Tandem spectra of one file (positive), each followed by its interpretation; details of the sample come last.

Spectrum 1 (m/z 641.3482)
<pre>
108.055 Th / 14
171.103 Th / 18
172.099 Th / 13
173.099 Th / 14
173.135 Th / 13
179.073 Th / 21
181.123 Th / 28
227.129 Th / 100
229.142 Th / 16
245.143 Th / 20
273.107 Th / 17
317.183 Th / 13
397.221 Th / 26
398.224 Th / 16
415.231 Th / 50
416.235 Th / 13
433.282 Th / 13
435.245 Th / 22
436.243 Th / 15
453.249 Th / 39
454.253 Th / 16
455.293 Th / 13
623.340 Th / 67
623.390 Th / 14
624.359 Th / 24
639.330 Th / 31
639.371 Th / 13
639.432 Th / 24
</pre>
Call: Formula C38H45FN4O4 ([M+H]+), rings plus double bonds: 18. No structure assigned. Observed at 5.6 min.
Fragment ions: m/z 623.340 C38H44FN4O3+ (H2O lost) | m/z 317.183 C18H25N2O3+ | m/z 173.135 C10H18FO+ | m/z 173.099 C9H14FO2+ | m/z 108.055 C5H6N3+

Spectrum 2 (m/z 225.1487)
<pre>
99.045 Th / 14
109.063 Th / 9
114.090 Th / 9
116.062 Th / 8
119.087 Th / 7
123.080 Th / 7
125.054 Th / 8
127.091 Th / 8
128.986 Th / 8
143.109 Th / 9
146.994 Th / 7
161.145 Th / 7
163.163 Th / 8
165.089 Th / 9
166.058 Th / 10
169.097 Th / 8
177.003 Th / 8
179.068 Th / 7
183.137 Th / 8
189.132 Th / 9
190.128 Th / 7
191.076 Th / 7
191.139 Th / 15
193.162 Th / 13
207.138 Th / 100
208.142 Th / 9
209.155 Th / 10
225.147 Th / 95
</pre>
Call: Ion formula C13H21O3+; adduct and structure open. Observed at 3.1 min.
Ranked candidates for C13H20O3 [M+H]+: CC(=O)C=CC12OC1(C)CC(O)CC2(C)C, p=10% | CC12CCC3(O1)C(C)(C)CCC(=O)C3(C)O2, p=3% | other, p=87%
Fragment ions: m/z 225.147 C13H21O3+ (precursor) | m/z 207.138 C13H19O2+ (H2O lost) | m/z 183.137 C11H19O2+ (C2H2O lost) | m/z 165.089 C10H13O2+ (C3H8O lost) | m/z 123.080 C8H11O+ | m/z 119.087 C9H11+ | m/z 99.045 C5H7O2+

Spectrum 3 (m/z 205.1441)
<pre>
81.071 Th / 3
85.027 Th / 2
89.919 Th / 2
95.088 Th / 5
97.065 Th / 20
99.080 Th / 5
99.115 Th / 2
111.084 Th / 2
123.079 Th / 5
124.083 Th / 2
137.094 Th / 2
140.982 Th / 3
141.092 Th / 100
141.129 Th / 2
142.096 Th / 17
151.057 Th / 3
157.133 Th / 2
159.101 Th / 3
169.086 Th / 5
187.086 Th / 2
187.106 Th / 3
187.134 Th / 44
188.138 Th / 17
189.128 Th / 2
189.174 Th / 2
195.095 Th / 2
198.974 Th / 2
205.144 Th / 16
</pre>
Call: Likely formula C10H20O4 ([M+H]+, ion C10H21O4+). Observed at 2.7 min.
Fragment ions: m/z 205.144 C10H21O4+ (precursor) | m/z 187.134 C10H19O3+ (H2O lost) | m/z 141.092 C8H13O2+ (C2H8O2 lost) | m/z 123.079 C8H11O+ (C2H10O3 lost) | m/z 99.080 C6H11O+ | m/z 97.065 C6H9O+

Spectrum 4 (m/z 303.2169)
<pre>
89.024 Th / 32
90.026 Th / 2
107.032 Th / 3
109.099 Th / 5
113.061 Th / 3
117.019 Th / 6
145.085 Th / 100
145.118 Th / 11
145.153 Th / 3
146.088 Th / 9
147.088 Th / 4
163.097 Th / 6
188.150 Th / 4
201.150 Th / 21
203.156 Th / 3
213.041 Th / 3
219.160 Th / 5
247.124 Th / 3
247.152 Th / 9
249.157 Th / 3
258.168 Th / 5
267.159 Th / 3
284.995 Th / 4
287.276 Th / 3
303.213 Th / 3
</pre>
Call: Likely formula C16H30O5 ([M+H]+, ion C16H31O5+). Class: Fatty Acyls. Observed at 6.7 min.
Ranked candidates for C16H30O5 [M+H]+: dibutyl 2-butoxybutanedioate, CCCCOC(=O)CC(OCCCC)C(=O)OCCCC, p=50% | bis(2-methylpropyl) 2-(2-methylpropoxy)butanedioate, CC(C)COC(=O)CC(OCC(C)C)C(=O)OCC(C)C, p=15% | other, p=35%
Fragment ions: m/z 303.213 C16H31O5+ (precursor) | m/z 247.152 C12H23O5+ (C4H8 lost) | m/z 219.160 C11H23O4+ (C5H8O lost) | m/z 201.150 C11H21O3+ | m/z 163.097 C7H15O4+ | m/z 145.085 C7H13O3+ | m/z 117.019 C4H5O4+ | m/z 109.099 C8H13+ | m/z 89.024 C3H5O3+

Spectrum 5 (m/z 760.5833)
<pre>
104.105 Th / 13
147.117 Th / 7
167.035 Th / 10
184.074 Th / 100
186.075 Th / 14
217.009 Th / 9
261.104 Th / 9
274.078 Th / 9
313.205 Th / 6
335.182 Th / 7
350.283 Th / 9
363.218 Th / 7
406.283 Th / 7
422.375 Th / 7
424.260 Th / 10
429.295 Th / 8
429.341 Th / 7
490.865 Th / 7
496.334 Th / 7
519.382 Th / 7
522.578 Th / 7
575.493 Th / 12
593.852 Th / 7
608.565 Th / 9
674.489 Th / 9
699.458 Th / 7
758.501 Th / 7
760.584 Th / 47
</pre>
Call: Level 3: PC 34:1 | C42H82NO8P | [M+H]+. Sum composition; the individual chains are not resolved. Observed at 8.1 min.
Fragment ions: m/z 760.584 C42H83NO8P+ (precursor) | m/z 608.565 C38H74NO4+ | m/z 519.382 C28H56O6P+ | m/z 429.295 C20H46O7P+ | m/z 422.375 C23H53NO3P+ | m/z 363.218 C21H31O5+ | m/z 217.009 C4H10O8P+ | m/z 186.075 C8H12NO4+ | m/z 167.035 C8H7O4+ | m/z 147.117 C11H15+

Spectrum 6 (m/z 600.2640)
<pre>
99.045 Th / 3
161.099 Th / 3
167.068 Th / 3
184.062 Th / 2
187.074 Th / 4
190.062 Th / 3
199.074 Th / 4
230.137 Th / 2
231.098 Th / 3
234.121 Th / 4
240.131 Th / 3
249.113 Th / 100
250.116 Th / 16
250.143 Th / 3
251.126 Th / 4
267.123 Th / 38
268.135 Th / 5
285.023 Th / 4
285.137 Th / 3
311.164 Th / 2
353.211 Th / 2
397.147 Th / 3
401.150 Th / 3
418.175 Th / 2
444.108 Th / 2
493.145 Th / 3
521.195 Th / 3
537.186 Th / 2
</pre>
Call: Tentative: Lyoniresinol 9'-glucoside (C28H38O13, [M+NH4]+), COc1cc(C2c3c(cc(OC)c(O)c3OC)CC(CO)C2COC2OC(CO)C(O)C(O)C2O)cc(OC)c1O, or a close isomer. Ambiguous: COc1cc(C2c3c(cc(OC)c(O)c3OC)CC(COC3OC(CO)C(O)C(O)C3O)C2CO)cc(OC)c1O fits too. Belongs to Lignans, neolignans and related compounds > Lignan glycosides. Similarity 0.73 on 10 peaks. Observed at 2.7 min.
Fragment ions: m/z 267.123 C14H19O5+ | m/z 251.126 C14H19O4+ | m/z 249.113 C14H17O4+ | m/z 199.074 C13H11O2+ | m/z 187.074 C12H11O2+

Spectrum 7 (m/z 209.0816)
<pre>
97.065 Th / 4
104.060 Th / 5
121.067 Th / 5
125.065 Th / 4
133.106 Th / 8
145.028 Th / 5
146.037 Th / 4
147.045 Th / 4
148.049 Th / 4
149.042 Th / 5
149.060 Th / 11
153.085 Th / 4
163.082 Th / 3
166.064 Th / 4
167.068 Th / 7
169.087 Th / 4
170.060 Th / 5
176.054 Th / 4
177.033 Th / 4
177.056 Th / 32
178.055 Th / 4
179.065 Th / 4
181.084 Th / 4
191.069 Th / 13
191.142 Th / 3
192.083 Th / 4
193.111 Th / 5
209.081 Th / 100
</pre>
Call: Ion formula C11H13O4+; adduct and structure open. Observed at 3.1 min.
Ranked candidates for C11H12O4 [M+H]+: Sinapaldehyde, COc1cc(C=CC=O)cc(OC)c1O, p=6% | COC(=O)C1=CC2OC1(C)C1(CC1)C2=O, p=5% | methyl (E)-3-(2,5-dihydroxy-4-methylphenyl)prop-2-enoate, COC(=O)C=Cc1cc(O)c(C)cc1O, p=3% | other, p=86%
Fragment ions: m/z 209.081 C11H13O4+ (precursor) | m/z 191.069 C11H11O3+ (H2O lost) | m/z 181.084 C10H13O3+ (CO lost) | m/z 177.056 C10H9O3+ (CH4O lost) | m/z 149.060 C9H9O2+ (C2H4O2 lost) | m/z 147.045 C9H7O2+ (C2H6O2 lost) | m/z 145.028 C9H5O2+ (C2H8O2 lost) | m/z 97.065 C6H9O+

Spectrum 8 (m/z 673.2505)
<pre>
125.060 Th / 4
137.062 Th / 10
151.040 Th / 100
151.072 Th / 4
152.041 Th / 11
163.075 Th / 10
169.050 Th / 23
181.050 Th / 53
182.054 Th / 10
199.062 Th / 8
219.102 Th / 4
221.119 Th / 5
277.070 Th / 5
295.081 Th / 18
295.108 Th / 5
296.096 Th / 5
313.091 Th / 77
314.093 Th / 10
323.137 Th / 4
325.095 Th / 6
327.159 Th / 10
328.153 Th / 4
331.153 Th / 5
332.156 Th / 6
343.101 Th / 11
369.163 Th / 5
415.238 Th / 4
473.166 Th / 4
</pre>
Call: Likely formula C34H40O14 ([M+H]+, ion C34H41O14+). Class: Tannins. Observed at 3.5 min.
Ranked candidates for C34H40O14 [M+H]+: COc1cc(C(=O)OCC2OC(OCC3c4cc(CCCO)cc(OC)c4OC3c3ccc(O)c(OC)c3)C(O)C(O)C2O)ccc1O (in silico), p=10% | COc1cc(OC2OC(COC(=O)c3ccc(O)c(OC)c3)C(O)C(O)C2O)cc(C2Oc3c(OC)cc(CCCO)cc3C2CO)c1, p=6% | Saccharumoside A, COc1cc(C(=O)OCC2OC(Oc3ccc(C4Oc5c(OC)cc(CCCO)cc5C4CO)cc3OC)C(O)C(O)C2O)ccc1O, p=3% | other, p=81%
Fragment ions: m/z 369.163 C29H21+ | m/z 343.101 C15H19O9+ | m/z 331.153 C19H23O5+ | m/z 327.159 C20H23O4+ | m/z 325.095 C15H17O8+ | m/z 313.091 C14H17O8+ | m/z 295.108 C22H15O+ | m/z 295.081 C14H15O7+ | m/z 277.070 C14H13O6+ | m/z 221.119 C13H17O3+ | m/z 219.102 C13H15O3+ | m/z 199.062 C9H11O5+ | m/z 181.050 C9H9O4+ | m/z 169.050 C8H9O4+ | m/z 163.075 C10H11O2+ | m/z 151.040 C8H7O3+

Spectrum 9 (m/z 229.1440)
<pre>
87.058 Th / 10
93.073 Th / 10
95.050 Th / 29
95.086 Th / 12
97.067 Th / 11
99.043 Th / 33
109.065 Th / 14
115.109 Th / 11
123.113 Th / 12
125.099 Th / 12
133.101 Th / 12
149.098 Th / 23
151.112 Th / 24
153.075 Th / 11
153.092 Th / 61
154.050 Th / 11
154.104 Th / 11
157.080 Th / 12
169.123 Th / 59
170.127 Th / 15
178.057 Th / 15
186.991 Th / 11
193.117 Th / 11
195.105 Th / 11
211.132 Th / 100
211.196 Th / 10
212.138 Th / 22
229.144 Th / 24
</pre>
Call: Likely formula C12H20O4 ([M+H]+, ion C12H21O4+). Observed at 2.4 min.
Fragment ions: m/z 229.144 C12H21O4+ (precursor) | m/z 211.132 C12H19O3+ (H2O lost) | m/z 169.123 C10H17O2+ (C2H4O2 lost) | m/z 153.092 C9H13O2+ (C3H8O2 lost) | m/z 151.112 C10H15O+ (C2H6O3 lost) | m/z 149.098 C10H13O+ (C2H8O3 lost) | m/z 133.101 C10H13+ (C2H8O4 lost) | m/z 109.065 C7H9O+ | m/z 99.043 C5H7O2+ | m/z 95.086 C7H11+ | m/z 95.050 C6H7O+

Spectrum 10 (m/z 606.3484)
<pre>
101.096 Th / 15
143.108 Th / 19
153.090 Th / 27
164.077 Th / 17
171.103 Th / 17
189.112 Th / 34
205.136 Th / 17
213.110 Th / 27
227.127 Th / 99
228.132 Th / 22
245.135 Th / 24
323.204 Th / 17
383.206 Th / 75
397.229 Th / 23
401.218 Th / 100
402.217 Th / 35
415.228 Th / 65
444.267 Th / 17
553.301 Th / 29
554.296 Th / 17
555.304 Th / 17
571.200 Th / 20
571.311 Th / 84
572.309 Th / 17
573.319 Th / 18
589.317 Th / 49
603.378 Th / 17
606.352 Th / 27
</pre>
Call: Ion formula C29H52NO12+; adduct and structure open. Class: Glycerolipids. Observed at 5.0 min.
Fragment ions: m/z 606.352 C29H52NO12+ (precursor) | m/z 589.317 C29H49O12+ (NH3 lost) | m/z 572.309 C28H46NO11+ (CH6O lost) | m/z 571.311 C29H47O11+ (H2O + NH3 lost) | m/z 554.296 C28H44NO10+ (CH8O2 lost) | m/z 553.301 C29H45O10+ (2 H2O + NH3 lost) | m/z 415.228 C21H35O8+ | m/z 401.218 C20H33O8+ | m/z 383.206 C20H31O7+ | m/z 245.135 C19H17+ | m/z 227.127 C12H19O4+ | m/z 213.110 C11H17O4+ | m/z 189.112 C9H17O4+ | m/z 171.103 C9H15O3+ | m/z 153.090 C9H13O2+ | m/z 143.108 C8H15O2+ | m/z 101.096 C6H13O+

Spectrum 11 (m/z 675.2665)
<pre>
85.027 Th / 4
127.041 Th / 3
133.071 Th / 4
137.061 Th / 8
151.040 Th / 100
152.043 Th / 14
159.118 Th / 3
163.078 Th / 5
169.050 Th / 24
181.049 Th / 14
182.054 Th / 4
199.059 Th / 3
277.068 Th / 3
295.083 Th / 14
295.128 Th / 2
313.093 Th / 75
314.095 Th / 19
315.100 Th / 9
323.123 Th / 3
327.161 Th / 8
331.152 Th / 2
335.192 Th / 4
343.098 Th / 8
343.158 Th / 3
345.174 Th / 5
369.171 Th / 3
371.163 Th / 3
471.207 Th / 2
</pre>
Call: Likely formula C34H42O14 ([M+H]+, ion C34H43O14+). Class: Lignan glycosides. Observed at 3.5 min.
Ranked candidates for C34H42O14 [M+H]+: COc1cc(CC(CO)C(CO)Cc2ccc(OC3OC(COC(=O)c4ccc(O)c(OC)c4)C(O)C(O)C3O)c(OC)c2)ccc1O, p=44% | other, p=56%
Fragment ions: m/z 343.098 C22H15O4+ | m/z 327.161 C20H23O4+ | m/z 313.093 C14H17O8+ | m/z 295.083 C14H15O7+ | m/z 181.049 C9H9O4+ | m/z 169.050 C8H9O4+ | m/z 151.040 C8H7O3+ | m/z 137.061 C8H9O2+

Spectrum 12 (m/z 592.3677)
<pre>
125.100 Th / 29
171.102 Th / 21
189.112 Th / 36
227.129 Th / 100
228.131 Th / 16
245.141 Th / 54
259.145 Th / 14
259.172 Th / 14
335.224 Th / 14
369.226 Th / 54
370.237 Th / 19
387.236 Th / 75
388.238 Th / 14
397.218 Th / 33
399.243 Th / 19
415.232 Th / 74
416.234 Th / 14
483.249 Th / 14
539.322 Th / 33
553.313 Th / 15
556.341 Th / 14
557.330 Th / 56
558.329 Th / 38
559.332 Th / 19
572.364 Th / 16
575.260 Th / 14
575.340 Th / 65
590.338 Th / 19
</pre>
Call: Ion formula C29H54NO11+; adduct and structure open. Observed at 5.1 min.
Fragment ions: m/z 575.340 C29H51O11+ (NH3 lost) | m/z 558.329 C28H48NO10+ (CH6O lost) | m/z 557.330 C29H49O10+ (H2O + NH3 lost) | m/z 539.322 C29H47O9+ (2 H2O + NH3 lost) | m/z 415.232 C21H35O8+ | m/z 387.236 C20H35O7+ | m/z 369.226 C20H33O6+ | m/z 259.172 C17H23O2+ | m/z 227.129 C12H19O4+ | m/z 189.112 C9H17O4+ | m/z 171.102 C9H15O3+

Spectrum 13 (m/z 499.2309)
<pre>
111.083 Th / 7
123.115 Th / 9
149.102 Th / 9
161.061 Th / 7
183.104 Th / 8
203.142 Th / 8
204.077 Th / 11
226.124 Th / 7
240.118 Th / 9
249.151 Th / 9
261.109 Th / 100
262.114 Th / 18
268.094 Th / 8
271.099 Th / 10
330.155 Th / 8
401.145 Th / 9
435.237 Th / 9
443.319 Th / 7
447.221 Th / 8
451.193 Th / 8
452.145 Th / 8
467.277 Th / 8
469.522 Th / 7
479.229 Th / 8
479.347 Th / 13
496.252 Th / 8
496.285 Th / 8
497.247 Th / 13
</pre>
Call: Likely formula C13H18O4 ([2M+Na]+, ion C26H36NaO8+). Class: Benzene and substituted derivatives. Another ion of the same compound would help confirm this. Observed at 4.0 min.
Fragment ions: m/z 271.099 C16H15O4+ | m/z 249.151 C15H21O3+ | m/z 183.104 C10H15O3+ | m/z 161.061 C10H9O2+

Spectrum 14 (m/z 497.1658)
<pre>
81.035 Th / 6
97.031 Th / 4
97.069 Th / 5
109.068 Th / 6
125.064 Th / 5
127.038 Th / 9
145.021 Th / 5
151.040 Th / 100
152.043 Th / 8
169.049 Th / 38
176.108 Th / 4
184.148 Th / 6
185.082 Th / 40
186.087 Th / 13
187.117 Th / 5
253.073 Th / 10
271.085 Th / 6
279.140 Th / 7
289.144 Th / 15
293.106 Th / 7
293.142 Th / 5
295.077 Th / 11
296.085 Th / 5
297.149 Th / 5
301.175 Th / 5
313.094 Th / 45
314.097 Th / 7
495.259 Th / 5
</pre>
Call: Likely formula C23H28O12 ([M+H]+, ion C23H29O12+). Class: Tannins. Observed at 3.3 min.
Ranked candidates for C23H28O12 [M+H]+: COc1cc(C(=O)OCC2OC(Oc3cc(OC)c(OC)c(OC)c3)C(O)C(O)C2O)ccc1O, p=44% | other, p=56%
Fragment ions: m/z 313.094 C14H17O8+ | m/z 297.149 C19H21O3+ | m/z 293.142 C16H21O5+ | m/z 289.144 C17H21O4+ | m/z 279.140 C19H19O2+ | m/z 253.073 C12H13O6+ | m/z 185.082 C9H13O4+ | m/z 169.049 C8H9O4+ | m/z 151.040 C8H7O3+ | m/z 127.038 C6H7O3+ | m/z 81.035 C5H5O+

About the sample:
Instrument: maXis
Sample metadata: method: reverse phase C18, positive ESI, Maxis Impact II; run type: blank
Project: Lululemon clothes study
